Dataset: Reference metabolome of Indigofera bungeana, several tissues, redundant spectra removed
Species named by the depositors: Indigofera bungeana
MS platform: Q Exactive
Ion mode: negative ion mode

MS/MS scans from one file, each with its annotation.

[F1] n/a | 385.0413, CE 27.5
209.009 / 1000 [C9H5O6-]; 385.041 / 453 [precursor]; 153.019 / 184 [C7H5O4-]; 152.011 / 156; 137.024 / 85 [C7H5O3-]; 165.018 / 78; 151.003 / 75; 208.001 / 74; 210.012 / 44; 83.013 / 41
178.998 / 38; 109.028 / 36; 206.992 / 30; 59.013 / 29
Annotation: Ion C15H13O12-, likely [M-H]- of C15H14O12; structure open. Estimated probability 0.93.

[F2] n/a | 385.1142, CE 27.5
181.050 / 1000 [C9H9O4-]; 137.060 / 411; 205.050 / 209 [C11H9O4-]; 223.061 / 103 [C11H11O5-]; 179.107 / 83 [C11H15O2-]; 125.023 / 52; 182.053 / 51; 81.033 / 47; 97.028 / 46; 223.096 / 46
59.013 / 39; 95.049 / 33; 235.060 / 29; 71.012 / 25
Annotation: Ion C17H21O10-, likely [M-H]- of C17H22O10; structure open. Class: Organooxygen compounds. Estimated probability 0.99.

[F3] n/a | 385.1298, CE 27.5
137.024 / 1000 [C7H5O3-]; 59.013 / 972; 125.023 / 723 [C6H5O3-]; 165.019 / 710 [C8H5O4-]; 367.119 / 669 [C21H19O6-]; 175.076 / 362 [C11H11O2-]; 385.130 / 328 [precursor]; 229.087 / 290 [C14H13O3-]; 167.034 / 286 [C8H7O4-]; 164.011 / 277
323.129 / 275 [C20H19O4-]; 179.034 / 245 [C9H7O4-]; 203.071 / 170 [C12H11O3-]; 146.037 / 162 [C9H6O2-•]
Annotation: The ion is C21H21O7-. Estimated probability 0.97.

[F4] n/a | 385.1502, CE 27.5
223.097 / 1000 [C12H15O4-]; 137.023 / 365; 179.107 / 355 [C11H15O2-]; 247.098 / 233 [C14H15O4-]; 150.031 / 134 [C8H6O3-•]; 165.019 / 121 [C8H5O4-]; 125.024 / 115 [C6H5O3-]; 265.108 / 96 [C14H17O5-]; 81.033 / 78; 224.101 / 57
83.013 / 56; 287.056 / 48 [C15H11O6-]; 139.076 / 45 [C8H11O2-]; 109.029 / 44
Annotation: Ion C18H25O9-, likely [M-H]- of C18H26O9; structure open. Class: Organooxygen compounds. Estimated probability 0.94.

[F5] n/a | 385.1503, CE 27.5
223.097 / 1000 [C12H15O4-]; 179.107 / 439 [C11H15O2-]; 247.097 / 260 [C14H15O4-]; 265.108 / 111 [C14H17O5-]; 125.023 / 95; 81.033 / 76; 150.031 / 67; 224.101 / 57; 139.075 / 56; 385.152 / 47 [precursor]
165.018 / 44; 137.024 / 43 [C7H5O3-]; 277.108 / 35; 122.036 / 34
Annotation: Ion C18H25O9-, likely [M-H]- of C18H26O9; structure open. Class: Organooxygen compounds. Estimated probability 0.96.
